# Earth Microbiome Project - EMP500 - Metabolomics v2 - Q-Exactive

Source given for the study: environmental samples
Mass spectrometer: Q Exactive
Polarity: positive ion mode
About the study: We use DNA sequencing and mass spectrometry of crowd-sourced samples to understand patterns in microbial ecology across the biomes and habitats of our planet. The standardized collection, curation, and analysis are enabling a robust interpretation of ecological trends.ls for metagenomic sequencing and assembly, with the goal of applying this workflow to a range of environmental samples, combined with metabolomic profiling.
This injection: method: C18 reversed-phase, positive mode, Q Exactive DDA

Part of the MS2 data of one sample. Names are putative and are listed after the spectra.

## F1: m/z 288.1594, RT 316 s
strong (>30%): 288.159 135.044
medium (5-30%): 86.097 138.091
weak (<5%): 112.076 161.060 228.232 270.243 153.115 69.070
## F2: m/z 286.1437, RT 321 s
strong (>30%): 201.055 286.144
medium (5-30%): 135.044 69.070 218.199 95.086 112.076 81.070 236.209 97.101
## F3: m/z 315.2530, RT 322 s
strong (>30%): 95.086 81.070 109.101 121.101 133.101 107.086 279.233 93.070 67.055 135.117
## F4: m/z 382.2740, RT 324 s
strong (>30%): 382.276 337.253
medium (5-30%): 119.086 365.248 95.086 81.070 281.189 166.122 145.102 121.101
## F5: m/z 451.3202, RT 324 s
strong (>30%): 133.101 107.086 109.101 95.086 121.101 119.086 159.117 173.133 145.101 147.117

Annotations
F1 (288.1594): C17H21NO3, seen as [M+H]+. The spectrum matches Piperanine, O=C(C=CCCc1ccc2c(c1)OCO2)N1CCCCC1 (MSI level 2). Class: Organoheterocyclic compounds / Benzodioxoles.
Peaks:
- m/z 288.159 C17H22NO3+ (precursor)
- m/z 161.060 C10H9O2+
- m/z 138.091 C8H12NO+ from *C=CC(=O)N1CCCCC1
- m/z 135.044 C8H7O2+ methylenedioxybenzyl or methoxybenzoyl
- m/z 112.076 C6H10NO+ from *C(=O)N1CCCCC1
- m/z 86.097 C5H12N+ from *N1CCCCC1
- m/z 69.070 C5H9+
F2 (286.1437): C17H19NO3, [M+H]+: Piperine or an isomer (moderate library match). O=C(C=CC=Cc1ccc2c(c1)OCO2)N1CCCCC1. Class: Alkaloids and derivatives.
Peaks:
- m/z 286.144 C17H20NO3+ (precursor)
- m/z 201.055 C12H9O3+
- m/z 135.044 C8H7O2+
- m/z 112.076 C6H10NO+
- m/z 69.070 C5H9+
F3 (315.2530): Ion formula C18H35O4+; adduct and structure open.
Peaks:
- m/z 109.101 C8H13+
- m/z 107.086 C8H11+
- m/z 95.086 C7H11+
- m/z 93.070 C7H9+
- m/z 81.070 C6H9+
- m/z 67.055 C5H7+
F4 (382.2740): Ion formula C25H36NO2+; adduct and structure open. Likely class: Prenol lipids.
Peaks:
- m/z 382.276 C25H36NO2+ (precursor)
- m/z 365.248 C25H33O2+
- m/z 337.253 C24H33O+
- m/z 281.189 C20H25O+
- m/z 166.122 C10H16NO+
- m/z 119.086 C9H11+
- m/z 95.086 C7H11+
- m/z 81.070 C6H9+
F5 (451.3202): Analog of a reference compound (CC(=CCCC(C)C1CCC2(C)C3=CCC4C(C)(C)C(=O)CCC4(C)C3CCC12C)C(=O)O); mass difference -4.0313, -H4. Likely C30H42O3, observed as [M+H]+. Most simply four fewer hydrogens (two more double bonds or rings), position undetermined. The formula is firmer than the structure.
Peaks:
- m/z 119.086 C9H11+
- m/z 109.101 C8H13+
- m/z 107.086 C8H11+
- m/z 95.086 C7H11+
